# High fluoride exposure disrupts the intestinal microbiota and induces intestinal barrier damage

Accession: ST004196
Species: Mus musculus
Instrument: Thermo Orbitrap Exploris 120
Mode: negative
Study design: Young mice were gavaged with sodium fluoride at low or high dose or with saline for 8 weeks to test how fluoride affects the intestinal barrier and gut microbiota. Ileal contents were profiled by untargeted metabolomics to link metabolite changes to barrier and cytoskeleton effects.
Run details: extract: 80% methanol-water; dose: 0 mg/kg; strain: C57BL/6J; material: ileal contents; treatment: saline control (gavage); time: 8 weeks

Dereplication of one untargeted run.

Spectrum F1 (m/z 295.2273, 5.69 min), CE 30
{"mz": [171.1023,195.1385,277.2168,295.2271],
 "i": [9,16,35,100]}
Ion formula C18H31O3-; adduct and structure open. Likely class: Fatty Acyls. Possibly formed in the source. (p = 1.00).
Peaks:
171.1023 C9H15O3-
195.1385 C12H19O2-
277.2168 C18H29O2- loss of H2O
295.2271 precursor

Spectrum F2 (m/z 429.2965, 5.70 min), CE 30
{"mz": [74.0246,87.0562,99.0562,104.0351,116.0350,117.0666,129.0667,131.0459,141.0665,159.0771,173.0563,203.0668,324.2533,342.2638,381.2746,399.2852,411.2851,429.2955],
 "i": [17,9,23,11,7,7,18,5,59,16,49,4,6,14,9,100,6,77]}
Likely formula C22H42N2O6 ([M-H]-, ion C22H41N2O6-). Likely class: Carboxylic acids and derivatives. (p = 1.00).
Structure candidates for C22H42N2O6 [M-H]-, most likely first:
N-3-hydroxy-13-methyl-hexadecanoyl glycyl-serine, CC(C)CCCCCCCCCCCC(O)CC(=O)NCC(=O)NC(CO)C(=O)O (24%)
CCCCCCCCCCCCCCC(O)CC(=O)NCC(=O)NC(CO)C(=O)O (in silico) (8%)
not listed (68%)
Peaks:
74.0246 C2H4NO2-
87.0562 C3H7N2O-
99.0562 C4H7N2O-
104.0351 C3H6NO3-
116.0350 C4H6NO3-
117.0666 C4H9N2O2-
129.0667 C5H9N2O2-
131.0459 C4H7N2O3-
141.0665 C6H9N2O2-
159.0771 C6H11N2O3-
173.0563 C6H9N2O4-
203.0668 C7H11N2O5-
324.2533 C19H34NO3-
342.2638 C19H36NO4- loss of C3H5NO2
381.2746 C21H37N2O4- loss of CH4O2
399.2852 C21H39N2O5- loss of CH2O
411.2851 C22H39N2O5- loss of H2O
429.2955 precursor

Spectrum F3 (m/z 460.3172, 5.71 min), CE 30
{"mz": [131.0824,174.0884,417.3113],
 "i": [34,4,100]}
Likely formula C26H43N3O4 ([M-H]-, ion C26H42N3O4-). Likely class: Carboxylic acids and derivatives. (p = 0.99).
Peaks:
131.0824 C5H11N2O2-
174.0884 C6H12N3O3-
417.3113 C25H41N2O3- loss of HNCO

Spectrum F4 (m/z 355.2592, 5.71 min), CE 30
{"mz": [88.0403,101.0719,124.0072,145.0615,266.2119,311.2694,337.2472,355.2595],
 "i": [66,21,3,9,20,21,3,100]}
Ion formula C19H35N2O4-; adduct and structure open. Likely class: Carboxylic acids and derivatives. (p = 0.99).
Peaks:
88.0403 C3H6NO2-
101.0719 C4H9N2O-
145.0615 C5H9N2O3-
266.2119 C16H28NO2- loss of C3H7NO2
311.2694 C18H35N2O2- loss of CO2
355.2595 precursor

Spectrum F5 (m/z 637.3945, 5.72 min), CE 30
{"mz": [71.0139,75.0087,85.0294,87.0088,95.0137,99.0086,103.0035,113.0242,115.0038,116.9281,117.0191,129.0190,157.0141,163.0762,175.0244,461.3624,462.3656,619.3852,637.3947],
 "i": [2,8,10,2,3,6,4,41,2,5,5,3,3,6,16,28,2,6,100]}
Ion formula C35H57O10-; adduct and structure open. (p = 1.00).
Peaks:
71.0139 C3H3O2-
75.0087 C2H3O3-
85.0294 C4H5O2-
87.0088 C3H3O3-
95.0137 C5H3O2-
99.0086 C4H3O3-
103.0035 C3H3O4-
113.0242 C5H5O3-
115.0038 C4H3O4-
117.0191 C4H5O4-
129.0190 C5H5O4-
157.0141 C6H5O5-
163.0762 C10H11O2-
175.0244 C6H7O6-
461.3624 C29H49O4-
619.3852 C35H55O9- loss of H2O
637.3947 precursor

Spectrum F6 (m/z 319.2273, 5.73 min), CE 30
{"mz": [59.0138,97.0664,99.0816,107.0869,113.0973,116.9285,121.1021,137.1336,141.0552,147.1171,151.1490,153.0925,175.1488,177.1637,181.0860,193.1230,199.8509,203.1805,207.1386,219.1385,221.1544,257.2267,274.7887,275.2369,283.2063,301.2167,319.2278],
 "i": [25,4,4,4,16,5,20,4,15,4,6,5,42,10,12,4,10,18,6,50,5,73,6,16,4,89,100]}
Lipid FA 20:4;O (C20H32O3, [M-H]-), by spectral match. The places of the oxygens and of any double bond are not determined. Compound class: fatty acid.
Peaks:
59.0138 C2H3O2-
97.0664 C6H9O-
99.0816 C6H11O-
107.0869 C8H11-
113.0973 C7H13O-
121.1021 C9H13-
147.1171 C11H15-
151.1490 C11H19-
175.1488 C13H19-
177.1637 C13H21-
193.1230 C12H17O2-
203.1805 C15H23-
219.1385 C14H19O2-
221.1544 C14H21O2- loss of C6H10O
257.2267 C19H29- loss of CH2O3
275.2369 C19H31O- loss of CO2
283.2063 C20H27O- loss of 2 H2O
301.2167 C20H29O2- loss of H2O
319.2278 precursor

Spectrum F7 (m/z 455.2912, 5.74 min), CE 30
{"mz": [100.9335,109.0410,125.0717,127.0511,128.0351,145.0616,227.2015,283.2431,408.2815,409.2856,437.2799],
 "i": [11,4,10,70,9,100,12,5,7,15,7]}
Ion formula C27H39N2O4-; adduct and structure open. Likely class: Carboxylic acids and derivatives. (p = 1.00).
Peaks:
109.0410 C5H5N2O-
125.0717 C6H9N2O-
127.0511 C5H7N2O2-
128.0351 C5H6NO3-
145.0616 C5H9N2O3-
227.2015 C14H27O2-
283.2431 C21H31-
409.2856 C26H37N2O2- loss of CH2O2
437.2799 C27H37N2O3- loss of H2O

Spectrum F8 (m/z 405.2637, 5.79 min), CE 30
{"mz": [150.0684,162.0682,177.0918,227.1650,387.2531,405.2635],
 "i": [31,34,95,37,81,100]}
Ion formula C24H37O5-; adduct and structure open. (p = 1.00).
Peaks:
150.0684 C9H10O2-•
162.0682 C10H10O2-•
177.0918 C11H13O2-
227.1650 C13H23O3-
387.2531 C24H35O4- loss of H2O
405.2635 precursor

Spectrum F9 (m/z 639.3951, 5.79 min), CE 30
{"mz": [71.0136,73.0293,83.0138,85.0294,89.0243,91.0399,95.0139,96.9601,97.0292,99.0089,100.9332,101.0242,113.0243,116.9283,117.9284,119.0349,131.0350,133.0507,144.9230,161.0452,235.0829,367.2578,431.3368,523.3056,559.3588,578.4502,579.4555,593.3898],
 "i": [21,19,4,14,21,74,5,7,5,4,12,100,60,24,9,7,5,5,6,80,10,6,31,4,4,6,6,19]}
Ion formula C31H59O13-; adduct and structure open. (p = 0.99).
Peaks:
71.0136 C3H3O2-
73.0293 C3H5O2-
83.0138 C4H3O2-
85.0294 C4H5O2-
89.0243 C3H5O3-
91.0399 C3H7O3-
95.0139 C5H3O2-
97.0292 C5H5O2-
99.0089 C4H3O3-
101.0242 C4H5O3-
113.0243 C5H5O3-
119.0349 C4H7O4-
131.0350 C5H7O4-
133.0507 C5H9O4-
161.0452 C6H9O5-
431.3368 C24H47O6-
593.3898 C30H57O11- loss of CH2O2

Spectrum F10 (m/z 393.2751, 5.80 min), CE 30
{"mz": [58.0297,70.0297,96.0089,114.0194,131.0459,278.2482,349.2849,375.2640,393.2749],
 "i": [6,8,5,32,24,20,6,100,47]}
Likely formula C22H38N2O4 ([M-H]-, ion C22H37N2O4-). Likely class: Carboxylic acids and derivatives. (p = 1.00).
Peaks:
58.0297 C2H4NO-
70.0297 C3H4NO-
96.0089 C4H2NO2-
114.0194 C4H4NO3-
131.0459 C4H7N2O3-
278.2482 C18H32NO-
349.2849 C21H37N2O2- loss of CO2
375.2640 C22H35N2O3- loss of H2O
393.2749 precursor

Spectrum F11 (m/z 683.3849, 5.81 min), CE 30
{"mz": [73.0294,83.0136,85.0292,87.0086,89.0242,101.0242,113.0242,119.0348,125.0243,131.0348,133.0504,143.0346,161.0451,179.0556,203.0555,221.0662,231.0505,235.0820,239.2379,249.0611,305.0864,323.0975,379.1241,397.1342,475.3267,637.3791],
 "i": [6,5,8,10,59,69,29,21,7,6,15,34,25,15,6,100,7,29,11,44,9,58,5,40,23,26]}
Ion formula C32H59O15-; adduct and structure open. (p = 0.97).
Peaks:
73.0294 C3H5O2-
83.0136 C4H3O2-
85.0292 C4H5O2-
87.0086 C3H3O3-
89.0242 C3H5O3-
101.0242 C4H5O3-
113.0242 C5H5O3-
119.0348 C4H7O4-
125.0243 C6H5O3-
131.0348 C5H7O4-
133.0504 C5H9O4-
143.0346 C6H7O4-
161.0451 C6H9O5-
179.0556 C6H11O6-
203.0555 C8H11O6-
221.0662 C8H13O7-
231.0505 C9H11O7-
235.0820 C9H15O7-
239.2379 C16H31O-
249.0611 C9H13O8-
305.0864 C12H17O9-
323.0975 C12H19O10-
379.1241 C15H23O11-
397.1342 C15H25O12-
475.3267 C25H47O8-
637.3791 C31H57O13- loss of CH2O2

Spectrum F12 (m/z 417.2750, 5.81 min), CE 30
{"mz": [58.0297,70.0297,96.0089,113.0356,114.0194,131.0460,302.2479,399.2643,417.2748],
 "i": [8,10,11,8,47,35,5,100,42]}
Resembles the [M-H]- spectrum of Asn-UDCA (CC(CCC(=O)NC(CC(N)=O)C(=O)O)C1CCC2C3C(O)CC4CC(O)CCC4(C)C3CCC12C, m/z 505.3283); the precursor differs by -C4H8O2. Likely C24H38N2O4, observed as [M-H]-. Treat the relationship as a lead only.
Peaks:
70.0297 C3H4NO-
96.0089 C4H2NO2-
113.0356 C4H5N2O2-
114.0194 C4H4NO3-
131.0460 C4H7N2O3-
302.2479 C20H32NO-
399.2643 C24H35N2O3- loss of H2O
417.2748 precursor
